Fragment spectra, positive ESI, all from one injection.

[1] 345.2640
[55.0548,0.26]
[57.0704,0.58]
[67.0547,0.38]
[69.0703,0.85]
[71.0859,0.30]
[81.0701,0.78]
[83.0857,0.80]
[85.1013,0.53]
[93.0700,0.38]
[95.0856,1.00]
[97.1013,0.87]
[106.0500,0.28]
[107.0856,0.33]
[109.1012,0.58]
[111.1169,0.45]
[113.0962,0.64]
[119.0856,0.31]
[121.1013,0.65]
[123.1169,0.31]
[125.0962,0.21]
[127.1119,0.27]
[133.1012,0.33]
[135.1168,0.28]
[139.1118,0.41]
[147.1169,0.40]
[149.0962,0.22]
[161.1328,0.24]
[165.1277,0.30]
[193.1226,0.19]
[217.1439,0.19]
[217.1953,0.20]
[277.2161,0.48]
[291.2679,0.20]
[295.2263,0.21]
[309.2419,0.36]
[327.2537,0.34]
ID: C19H37O5+; most likely C19H36O5 as [M+H]+. No structure assigned. Observed at 5.1 min.
Fragment ions: 55.0548 = C4H7+; 57.0704 = C4H9+; 67.0547 = C5H7+; 69.0703 = C5H9+; 71.0859 = C5H11+; 81.0701 = C6H9+; 83.0857 = C6H11+; 85.1013 = C6H13+; 93.0700 = C7H9+; 95.0856 = C7H11+; 97.1013 = C7H13+; 107.0856 = C8H11+; 109.1012 = C8H13+; 111.1169 = C8H15+; 113.0962 = C7H13O+; 119.0856 = C9H11+; 123.1169 = C9H15+; 127.1119 = C8H15O+; 133.1012 = C10H13+; 135.1168 = C10H15+; 139.1118 = C9H15O+; 147.1169 = C11H15+; 149.0962 = C10H13O+; 161.1328 = C12H17+; 165.1277 = C11H17O+; 217.1439 = C11H21O4+; 217.1953 = C16H25+; 277.2161 = C18H29O2+ (loss of CH8O3); 295.2263 = C18H31O3+ (loss of CH6O2); 309.2419 = C19H33O3+ (loss of 2 H2O); 327.2537 = C19H35O4+ (loss of H2O)

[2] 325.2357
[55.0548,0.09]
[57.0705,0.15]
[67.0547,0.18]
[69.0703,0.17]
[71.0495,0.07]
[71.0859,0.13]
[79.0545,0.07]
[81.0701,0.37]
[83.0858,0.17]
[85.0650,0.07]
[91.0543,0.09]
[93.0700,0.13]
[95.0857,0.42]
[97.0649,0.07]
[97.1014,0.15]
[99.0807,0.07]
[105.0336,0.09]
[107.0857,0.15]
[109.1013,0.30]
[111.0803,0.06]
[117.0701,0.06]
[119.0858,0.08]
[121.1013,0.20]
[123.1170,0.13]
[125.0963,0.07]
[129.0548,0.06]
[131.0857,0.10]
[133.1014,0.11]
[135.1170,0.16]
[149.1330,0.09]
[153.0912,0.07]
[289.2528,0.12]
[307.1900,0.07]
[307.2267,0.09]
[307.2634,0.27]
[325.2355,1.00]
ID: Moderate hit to Protolichesterinic acid, C=C1C(=O)OC(CCCCCCCCCCCCC)C1C(=O)O; C19H32O4 as [M+H]+. The formula is firmer than the structure. Chain, branch and double-bond positions are not determined. Observed at 5.1 min.
Fragment ions: 55.0548 = C4H7+; 57.0705 = C4H9+; 67.0547 = C5H7+; 69.0703 = C5H9+; 71.0859 = C5H11+; 79.0545 = C6H7+; 81.0701 = C6H9+; 83.0858 = C6H11+; 91.0543 = C7H7+; 93.0700 = C7H9+; 95.0857 = C7H11+; 97.1014 = C7H13+; 107.0857 = C8H11+; 109.1013 = C8H13+; 117.0701 = C9H9+; 119.0858 = C9H11+; 131.0857 = C10H11+; 133.1014 = C10H13+; 135.1170 = C10H15+; 149.1330 = C11H17+; 307.2267 = C19H31O3+ (loss of H2O); 325.2355 = C19H33O4+ (precursor)

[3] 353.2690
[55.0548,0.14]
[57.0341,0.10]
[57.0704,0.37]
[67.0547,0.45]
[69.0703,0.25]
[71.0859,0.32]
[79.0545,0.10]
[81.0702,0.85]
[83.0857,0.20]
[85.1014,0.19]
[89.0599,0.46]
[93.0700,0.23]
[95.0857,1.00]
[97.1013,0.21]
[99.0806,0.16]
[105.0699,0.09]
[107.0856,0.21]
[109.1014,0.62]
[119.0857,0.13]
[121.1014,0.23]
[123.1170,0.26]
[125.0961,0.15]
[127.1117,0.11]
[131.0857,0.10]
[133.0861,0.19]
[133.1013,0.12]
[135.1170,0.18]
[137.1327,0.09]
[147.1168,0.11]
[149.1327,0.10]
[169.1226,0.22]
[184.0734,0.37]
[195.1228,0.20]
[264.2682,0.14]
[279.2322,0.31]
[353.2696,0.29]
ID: Level 3: C21H36O4 | [M+H]+ | MG 18:3 or isomer. Observed at 5.2 min.
Fragment ions: 55.0548 = C4H7+; 57.0341 = C3H5O+; 57.0704 = C4H9+; 67.0547 = C5H7+; 69.0703 = C5H9+; 79.0545 = C6H7+; 81.0702 = C6H9+; 83.0857 = C6H11+; 93.0700 = C7H9+; 95.0857 = C7H11+; 97.1013 = C7H13+; 99.0806 = C6H11O+; 105.0699 = C8H9+; 107.0856 = C8H11+; 109.1014 = C8H13+; 119.0857 = C9H11+; 123.1170 = C9H15+; 131.0857 = C10H11+; 133.1013 = C10H13+; 135.1170 = C10H15+; 137.1327 = C10H17+; 147.1168 = C11H15+; 149.1327 = C11H17+; 353.2696 = C21H37O4+ (precursor)

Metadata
Species: Homo sapiens
MS platform: Q Exactive
Extract: ethanol-water (9:1)
Clinical group: healthy
Method: C18 positive ESI, Q Exactive
Material: nasal cavity
Project: Amerindians UrbanizationGradient
